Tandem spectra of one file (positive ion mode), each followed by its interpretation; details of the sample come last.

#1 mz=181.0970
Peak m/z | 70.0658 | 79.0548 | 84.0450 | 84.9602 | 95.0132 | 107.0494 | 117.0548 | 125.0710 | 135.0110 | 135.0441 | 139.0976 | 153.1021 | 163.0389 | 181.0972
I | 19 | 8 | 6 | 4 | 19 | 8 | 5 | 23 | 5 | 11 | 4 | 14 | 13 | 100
annotation | C4H8N+ | C6H7+ | C4H6NO+ | - | C5H3O2+ | C7H7O+ | - | C6H9N2O+ | - | C8H7O2+ | - | C8H13N2O+ | - | C9H13N2O2+ precursor
Annotation: Ion formula C9H13N2O2+; adduct and structure open. It comes off at 5.2 min.

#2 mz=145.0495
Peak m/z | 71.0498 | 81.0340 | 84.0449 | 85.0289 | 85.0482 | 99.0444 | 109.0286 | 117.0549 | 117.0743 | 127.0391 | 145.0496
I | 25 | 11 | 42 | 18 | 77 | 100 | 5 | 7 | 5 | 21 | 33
annotation | C4H7O+ | C5H5O+ | - | C4H5O2+ | - | C5H7O2+ | C6H5O2+ | C5H9O3+ | - | C6H7O3+ | C6H9O4+ precursor
Annotation: Ion formula C6H9O4+; adduct and structure open. It comes off at 5.2 min.

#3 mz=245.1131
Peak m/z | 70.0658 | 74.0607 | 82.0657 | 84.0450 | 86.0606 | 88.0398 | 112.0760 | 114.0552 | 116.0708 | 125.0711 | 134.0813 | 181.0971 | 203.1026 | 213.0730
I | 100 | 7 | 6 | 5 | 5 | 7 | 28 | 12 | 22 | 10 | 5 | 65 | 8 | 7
annotation | C4H8N+ | C3H8NO+ | C5H8N+ | C4H6NO+ | C4H8NO+ | C3H6NO2+ | C6H10NO+ | C5H8NO2+ | C5H10NO2+ | C6H9N2O+ | C5H12NO3+ | C9H13N2O2+ | C8H15N2O4+ | -
Annotation: Likely formula C10H16N2O5 ([M+H]+, ion C10H17N2O5+). Class: Carboxylic acids and derivatives. It comes off at 5.2 min.
Candidates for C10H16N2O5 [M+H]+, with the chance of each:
  CC(=O)N1CCCC1C(=O)NC(CO)C(=O)O (in silico), p=0.09
  Prolylglutamic acid, O=C(O)CCC(NC(=O)C1CCCN1)C(=O)O, p=0.03
  none of these, p=0.88

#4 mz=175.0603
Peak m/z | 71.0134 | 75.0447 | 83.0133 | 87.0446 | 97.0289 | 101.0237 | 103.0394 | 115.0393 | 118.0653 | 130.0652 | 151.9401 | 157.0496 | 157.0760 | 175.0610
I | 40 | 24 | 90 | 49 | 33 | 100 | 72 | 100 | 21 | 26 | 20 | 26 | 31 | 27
annotation | C3H3O2+ | C3H7O2+ | C4H3O2+ | C4H7O2+ | C5H5O2+ | C4H5O3+ | C4H7O3+ | C5H7O3+ | - | - | - | C7H9O4+ | - | C7H11O5+ precursor
Annotation: Ion formula C7H11O5+; adduct and structure open. It comes off at 5.2 min.

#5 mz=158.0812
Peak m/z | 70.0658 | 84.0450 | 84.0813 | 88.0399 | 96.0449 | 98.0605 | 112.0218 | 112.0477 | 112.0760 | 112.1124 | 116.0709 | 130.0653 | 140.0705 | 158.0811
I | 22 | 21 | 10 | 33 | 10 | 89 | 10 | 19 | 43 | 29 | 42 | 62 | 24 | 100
annotation | C4H8N+ | C4H6NO+ | C5H10N+ | C3H6NO2+ | C5H6NO+ | C5H8NO+ | - | - | C6H10NO+ | - | C5H10NO2+ | - | C7H10NO2+ | C7H12NO3+ precursor
Annotation: Ion formula C7H12NO3+; adduct and structure open. It comes off at 5.2 min.

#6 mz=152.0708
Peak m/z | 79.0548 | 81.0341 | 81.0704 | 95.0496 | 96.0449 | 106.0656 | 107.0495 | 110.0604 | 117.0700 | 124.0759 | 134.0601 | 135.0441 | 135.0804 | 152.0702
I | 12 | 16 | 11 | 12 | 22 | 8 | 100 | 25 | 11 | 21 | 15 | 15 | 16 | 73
annotation | C6H7+ | C5H5O+ | C6H9+ | C6H7O+ | C5H6NO+ | C7H8N+ | C7H7O+ | C6H8NO+ | - | C7H10NO+ | C8H8NO+ | C8H7O2+ | - | C8H10NO2+ precursor
Annotation: Ion formula C8H10NO2+; adduct and structure open. It comes off at 5.3 min.

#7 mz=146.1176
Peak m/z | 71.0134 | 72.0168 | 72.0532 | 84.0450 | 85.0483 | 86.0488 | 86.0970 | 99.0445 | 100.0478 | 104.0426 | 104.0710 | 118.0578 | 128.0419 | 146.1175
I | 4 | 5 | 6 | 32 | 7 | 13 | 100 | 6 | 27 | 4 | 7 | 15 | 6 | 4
annotation | C3H3O2+ | - | - | C4H6NO+ | - | - | C5H12N+ | - | - | - | C4H10NO2+ | - | - | C7H16NO2+ precursor
Annotation: Ion formula C7H16NO2+; adduct and structure open. Class: Carboxylic acids and derivatives. It comes off at 5.4 min.

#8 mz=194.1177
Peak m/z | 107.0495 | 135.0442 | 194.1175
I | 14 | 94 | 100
annotation | C7H7O+ | C8H7O2+ | C11H16NO2+ precursor
Annotation: Ion formula C11H16NO2+; adduct and structure open. It comes off at 5.4 min.

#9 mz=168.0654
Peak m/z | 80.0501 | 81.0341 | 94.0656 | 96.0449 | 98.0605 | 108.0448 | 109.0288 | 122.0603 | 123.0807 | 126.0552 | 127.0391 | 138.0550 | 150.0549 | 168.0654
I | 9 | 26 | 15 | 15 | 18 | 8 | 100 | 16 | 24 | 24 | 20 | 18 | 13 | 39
annotation | C5H6N+ | C5H5O+ | C6H8N+ | C5H6NO+ | C5H8NO+ | C6H6NO+ | C6H5O2+ | C7H8NO+ | - | C6H8NO2+ | C6H7O3+ | C7H8NO2+ | C8H8NO2+ | C8H10NO3+ precursor
Annotation: Ion formula C8H10NO3+; adduct and structure open. It comes off at 5.5 min.

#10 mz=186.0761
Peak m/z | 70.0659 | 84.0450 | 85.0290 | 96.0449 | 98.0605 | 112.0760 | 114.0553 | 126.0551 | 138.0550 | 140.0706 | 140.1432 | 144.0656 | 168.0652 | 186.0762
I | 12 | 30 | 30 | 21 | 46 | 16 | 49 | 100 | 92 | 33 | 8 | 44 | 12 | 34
annotation | C4H8N+ | C4H6NO+ | C4H5O2+ | C5H6NO+ | C5H8NO+ | C6H10NO+ | C5H8NO2+ | C6H8NO2+ | C7H8NO2+ | C7H10NO2+ | - | C6H10NO3+ | C8H10NO3+ | C8H12NO4+ precursor
Annotation: Ion formula C8H12NO4+; adduct and structure open. It comes off at 5.5 min.

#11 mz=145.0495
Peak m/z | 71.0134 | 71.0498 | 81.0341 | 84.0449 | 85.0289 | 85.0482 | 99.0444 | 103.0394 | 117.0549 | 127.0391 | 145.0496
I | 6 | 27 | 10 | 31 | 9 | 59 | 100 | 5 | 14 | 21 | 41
annotation | C3H3O2+ | C4H7O+ | C5H5O+ | - | C4H5O2+ | - | C5H7O2+ | C4H7O3+ | C5H9O3+ | C6H7O3+ | C6H9O4+ precursor
Annotation: Ion formula C6H9O4+; adduct and structure open. It comes off at 5.6 min.

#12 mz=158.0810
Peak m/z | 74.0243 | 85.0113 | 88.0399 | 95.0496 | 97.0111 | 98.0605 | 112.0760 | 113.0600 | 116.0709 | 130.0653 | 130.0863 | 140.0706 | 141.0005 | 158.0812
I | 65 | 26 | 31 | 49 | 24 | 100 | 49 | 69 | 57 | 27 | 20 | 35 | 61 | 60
annotation | C2H4NO2+ | - | C3H6NO2+ | C6H7O+ | - | C5H8NO+ | C6H10NO+ | C6H9O2+ | C5H10NO2+ | - | C6H12NO2+ | C7H10NO2+ | - | C7H12NO3+ precursor
Annotation: Ion formula C7H12NO3+; adduct and structure open. It comes off at 5.6 min.

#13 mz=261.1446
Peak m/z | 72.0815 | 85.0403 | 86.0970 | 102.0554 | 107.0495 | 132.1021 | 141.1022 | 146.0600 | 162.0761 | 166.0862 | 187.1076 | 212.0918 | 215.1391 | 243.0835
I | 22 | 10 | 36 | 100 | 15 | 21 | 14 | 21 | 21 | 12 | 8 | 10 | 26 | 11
annotation | C4H10N+ | C3H5N2O+ | C5H12N+ | C4H8NO2+ | C7H7O+ | C6H14NO2+ | C7H13N2O+ | C9H8NO+ | C6H12NO4+ | C9H12NO2+ | C8H15N2O3+ | C10H14NO4+ | C10H19N2O3+ | -
Annotation: Likely formula C11H20N2O5 ([M+H]+, ion C11H21N2O5+). Class: Carboxylic acids and derivatives. It comes off at 5.6 min.
Candidates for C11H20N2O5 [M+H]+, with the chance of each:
  COC(=O)CC(N)C(=O)NC(CC(C)C)C(=O)O (in silico), p=0.11
  CCC(C)C(NC(=O)C(N)CC(=O)OC)C(=O)O (in silico), p=0.04
  none of these, p=0.85

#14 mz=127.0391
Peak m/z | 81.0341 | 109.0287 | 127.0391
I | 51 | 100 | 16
annotation | C5H5O+ | C6H5O2+ | C6H7O3+ precursor
Annotation: Ion formula C6H7O3+; adduct and structure open. It comes off at 5.7 min.

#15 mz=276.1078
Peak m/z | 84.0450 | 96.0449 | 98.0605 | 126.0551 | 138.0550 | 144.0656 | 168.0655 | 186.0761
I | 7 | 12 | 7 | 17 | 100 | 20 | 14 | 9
annotation | C4H6NO+ | C5H6NO+ | C5H8NO+ | C6H8NO2+ | C7H8NO2+ | C6H10NO3+ | C8H10NO3+ | C8H12NO4+
Annotation: Ion formula C11H18NO7+; adduct and structure open. Class: Organooxygen compounds. It comes off at 5.7 min.

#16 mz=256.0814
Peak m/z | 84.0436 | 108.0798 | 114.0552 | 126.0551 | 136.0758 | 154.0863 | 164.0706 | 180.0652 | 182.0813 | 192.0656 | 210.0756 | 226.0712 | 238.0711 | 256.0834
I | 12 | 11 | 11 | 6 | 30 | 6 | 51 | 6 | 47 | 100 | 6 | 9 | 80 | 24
annotation | C4H6NO+ | - | C5H8NO2+ | C6H8NO2+ | C8H10NO+ | C8H12NO2+ | C9H10NO2+ | C9H10NO3+ | C9H12NO3+ | C10H10NO3+ | C10H12NO4+ | C10H12NO5+ | C11H12NO5+ | C11H14NO6+ precursor
Annotation: Ion formula C11H14NO6+; adduct and structure open. Class: Carboxylic acids and derivatives. It comes off at 5.7 min.

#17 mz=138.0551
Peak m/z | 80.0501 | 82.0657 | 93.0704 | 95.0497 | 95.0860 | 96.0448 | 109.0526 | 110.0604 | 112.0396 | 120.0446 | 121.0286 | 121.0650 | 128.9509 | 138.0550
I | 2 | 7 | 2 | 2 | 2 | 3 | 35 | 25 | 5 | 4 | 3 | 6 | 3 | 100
annotation | C5H6N+ | C5H8N+ | - | C6H7O+ | - | C5H6NO+ | C6H7NO+• | C6H8NO+ | C5H6NO2+ | C7H6NO+ | C7H5O2+ | - | - | C7H8NO2+ precursor
Annotation: Ion formula C7H8NO2+; adduct and structure open. It comes off at 6.0 min.

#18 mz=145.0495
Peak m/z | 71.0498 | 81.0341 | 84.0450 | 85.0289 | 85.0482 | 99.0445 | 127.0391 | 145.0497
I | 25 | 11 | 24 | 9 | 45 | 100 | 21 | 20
annotation | C4H7O+ | C5H5O+ | - | C4H5O2+ | - | C5H7O2+ | C6H7O3+ | C6H9O4+ precursor
Annotation: Ion formula C6H9O4+; adduct and structure open. It comes off at 6.0 min.

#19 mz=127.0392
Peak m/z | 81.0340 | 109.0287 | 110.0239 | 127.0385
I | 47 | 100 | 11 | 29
annotation | C5H5O+ | C6H5O2+ | - | C6H7O3+ precursor
Annotation: Ion formula C6H7O3+; adduct and structure open. It comes off at 6.1 min.

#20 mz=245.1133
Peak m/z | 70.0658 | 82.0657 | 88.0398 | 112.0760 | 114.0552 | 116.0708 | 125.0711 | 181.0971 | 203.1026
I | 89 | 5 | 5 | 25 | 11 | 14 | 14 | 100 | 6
annotation | C4H8N+ | C5H8N+ | C3H6NO2+ | C6H10NO+ | C5H8NO2+ | C5H10NO2+ | C6H9N2O+ | C9H13N2O2+ | C8H15N2O4+
Annotation: Likely formula C10H16N2O5 ([M+H]+, ion C10H17N2O5+). Class: Carboxylic acids and derivatives. It comes off at 6.2 min.
Candidates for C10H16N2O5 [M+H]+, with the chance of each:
  CC(=O)N1CCCC1C(=O)NC(CO)C(=O)O (in silico), p=0.09
  Prolylglutamic acid, O=C(O)CCC(NC(=O)C1CCCN1)C(=O)O, p=0.03
  none of these, p=0.88

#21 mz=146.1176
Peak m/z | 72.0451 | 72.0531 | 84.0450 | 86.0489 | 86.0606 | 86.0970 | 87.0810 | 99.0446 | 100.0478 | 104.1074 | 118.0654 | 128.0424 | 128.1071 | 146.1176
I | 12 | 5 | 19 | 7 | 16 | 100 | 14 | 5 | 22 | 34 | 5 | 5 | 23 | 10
annotation | C3H6NO+ | - | C4H6NO+ | - | C4H8NO+ | C5H12N+ | C5H11O+ | - | - | C5H14NO+ | - | - | C7H14NO+ | C7H16NO2+ precursor
Annotation: Ion formula C7H16NO2+; adduct and structure open. It comes off at 6.2 min.

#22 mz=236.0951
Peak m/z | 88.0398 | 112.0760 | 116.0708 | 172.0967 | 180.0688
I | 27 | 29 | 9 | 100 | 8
annotation | C3H6NO2+ | C6H10NO+ | C5H10NO2+ | C8H14NO3+ | C6H14NO3S+
Annotation: Ion formula C9H18NO4S+; adduct and structure open. Class: Carboxylic acids and derivatives. It comes off at 6.2 min.

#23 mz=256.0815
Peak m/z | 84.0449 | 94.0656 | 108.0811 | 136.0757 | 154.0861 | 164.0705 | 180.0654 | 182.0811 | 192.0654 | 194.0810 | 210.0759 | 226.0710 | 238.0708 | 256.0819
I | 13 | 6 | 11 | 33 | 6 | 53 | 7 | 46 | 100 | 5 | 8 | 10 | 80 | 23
annotation | C4H6NO+ | C6H8N+ | C7H10N+ | C8H10NO+ | C8H12NO2+ | C9H10NO2+ | C9H10NO3+ | C9H12NO3+ | C10H10NO3+ | C10H12NO3+ | C10H12NO4+ | C10H12NO5+ | C11H12NO5+ | C11H14NO6+ precursor
Annotation: Ion formula C11H14NO6+; adduct and structure open. Class: Carboxylic acids and derivatives. It comes off at 6.3 min.

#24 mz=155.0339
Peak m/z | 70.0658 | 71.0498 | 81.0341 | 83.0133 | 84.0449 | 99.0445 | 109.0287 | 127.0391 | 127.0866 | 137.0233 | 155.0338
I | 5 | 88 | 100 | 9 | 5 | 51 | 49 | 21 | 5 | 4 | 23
annotation | - | C4H7O+ | C5H5O+ | C4H3O2+ | - | C5H7O2+ | C6H5O2+ | C6H7O3+ | - | C7H5O3+ | C7H7O4+ precursor
Annotation: Putatively patulin (C7H6O4, [M+H]+): O=C1C=C2C(=CCOC2O)O1. (Pyrans). It comes off at 6.3 min.

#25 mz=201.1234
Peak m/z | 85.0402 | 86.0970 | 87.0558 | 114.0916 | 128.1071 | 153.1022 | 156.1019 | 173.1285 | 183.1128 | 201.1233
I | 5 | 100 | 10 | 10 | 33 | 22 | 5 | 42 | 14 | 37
annotation | C3H5N2O+ | C5H12N+ | C3H7N2O+ | C6H12NO+ | C7H14NO+ | C8H13N2O+ | C8H14NO2+ | C8H17N2O2+ | C9H15N2O2+ | C9H17N2O3+ precursor
Annotation: Ion formula C9H17N2O3+; adduct and structure open. Class: Carboxylic acids and derivatives. It comes off at 6.4 min.

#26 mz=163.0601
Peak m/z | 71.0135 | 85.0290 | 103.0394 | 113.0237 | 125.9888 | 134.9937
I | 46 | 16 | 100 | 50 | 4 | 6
annotation | C3H3O2+ | C4H5O2+ | C4H7O3+ | C5H5O3+ | - | -
Annotation: Ion formula C6H11O5+; adduct and structure open. It comes off at 6.4 min.

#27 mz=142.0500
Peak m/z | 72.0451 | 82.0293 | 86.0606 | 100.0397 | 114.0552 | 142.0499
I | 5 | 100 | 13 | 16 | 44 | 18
annotation | C3H6NO+ | C4H4NO+ | C4H8NO+ | C4H6NO2+ | C5H8NO2+ | C6H8NO3+ precursor
Annotation: Ion formula C6H8NO3+; adduct and structure open. It comes off at 6.4 min.

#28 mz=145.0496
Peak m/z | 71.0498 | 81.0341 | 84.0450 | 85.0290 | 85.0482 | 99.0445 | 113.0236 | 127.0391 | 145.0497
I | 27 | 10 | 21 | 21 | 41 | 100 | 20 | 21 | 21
annotation | C4H7O+ | C5H5O+ | - | C4H5O2+ | - | C5H7O2+ | C5H5O3+ | C6H7O3+ | C6H9O4+ precursor
Annotation: Ion formula C6H9O4+; adduct and structure open. It comes off at 6.4 min.

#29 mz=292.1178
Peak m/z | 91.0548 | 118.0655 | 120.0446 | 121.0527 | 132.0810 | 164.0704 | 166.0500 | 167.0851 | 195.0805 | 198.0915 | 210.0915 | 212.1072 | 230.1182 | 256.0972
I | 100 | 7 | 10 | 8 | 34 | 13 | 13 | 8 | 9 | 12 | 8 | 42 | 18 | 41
annotation | C7H7+ | C8H8N+ | C7H6NO+ | - | C9H10N+ | C9H10NO2+ | C8H8NO3+ | C13H11+ | C14H11O+ | C13H12NO+ | C14H12NO+ | C14H14NO+ | C14H16NO2+ | C15H14NO3+
Annotation: Likely formula C15H17NO5 ([M+H]+, ion C15H18NO5+). It comes off at 6.5 min.

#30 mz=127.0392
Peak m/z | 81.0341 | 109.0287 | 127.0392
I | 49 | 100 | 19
annotation | C5H5O+ | C6H5O2+ | C6H7O3+ precursor
Annotation: Ion formula C6H7O3+; adduct and structure open. It comes off at 6.5 min.

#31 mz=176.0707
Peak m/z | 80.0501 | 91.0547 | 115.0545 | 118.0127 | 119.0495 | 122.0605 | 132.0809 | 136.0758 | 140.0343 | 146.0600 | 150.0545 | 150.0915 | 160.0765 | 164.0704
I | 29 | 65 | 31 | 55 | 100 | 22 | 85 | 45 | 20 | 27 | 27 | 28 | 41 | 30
annotation | C5H6N+ | C7H7+ | C9H7+ | - | C8H7O+ | C7H8NO+ | C9H10N+ | - | - | C9H8NO+ | C8H8NO2+ | - | - | -
Annotation: Ion formula C10H10NO2+; adduct and structure open. It comes off at 6.5 min.

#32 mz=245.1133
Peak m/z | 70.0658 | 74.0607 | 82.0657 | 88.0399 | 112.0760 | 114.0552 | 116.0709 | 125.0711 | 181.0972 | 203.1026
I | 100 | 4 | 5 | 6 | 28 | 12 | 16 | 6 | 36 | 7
annotation | C4H8N+ | C3H8NO+ | C5H8N+ | C3H6NO2+ | C6H10NO+ | C5H8NO2+ | C5H10NO2+ | C6H9N2O+ | C9H13N2O2+ | C8H15N2O4+
Annotation: Likely formula C10H16N2O5 ([M+H]+, ion C10H17N2O5+). Class: Carboxylic acids and derivatives. It comes off at 6.6 min.
Candidates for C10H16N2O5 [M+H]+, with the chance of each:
  CC(=O)N1CCCC1C(=O)NC(CO)C(=O)O (in silico), p=0.09
  Prolylglutamic acid, O=C(O)CCC(NC(=O)C1CCCN1)C(=O)O, p=0.03
  none of these, p=0.88

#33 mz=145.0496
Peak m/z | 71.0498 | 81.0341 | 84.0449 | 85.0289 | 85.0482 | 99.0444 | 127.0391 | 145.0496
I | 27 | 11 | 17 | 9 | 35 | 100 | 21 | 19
annotation | C4H7O+ | C5H5O+ | - | C4H5O2+ | - | C5H7O2+ | C6H7O3+ | C6H9O4+ precursor
Annotation: Ion formula C6H9O4+; adduct and structure open. It comes off at 6.9 min.

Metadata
Acquired on: Q Exactive
Study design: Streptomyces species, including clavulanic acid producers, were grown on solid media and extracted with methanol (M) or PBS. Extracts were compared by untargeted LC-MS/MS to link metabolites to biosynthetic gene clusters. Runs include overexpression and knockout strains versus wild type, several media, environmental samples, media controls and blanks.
Run type: medium control
Extract: methanol
Study: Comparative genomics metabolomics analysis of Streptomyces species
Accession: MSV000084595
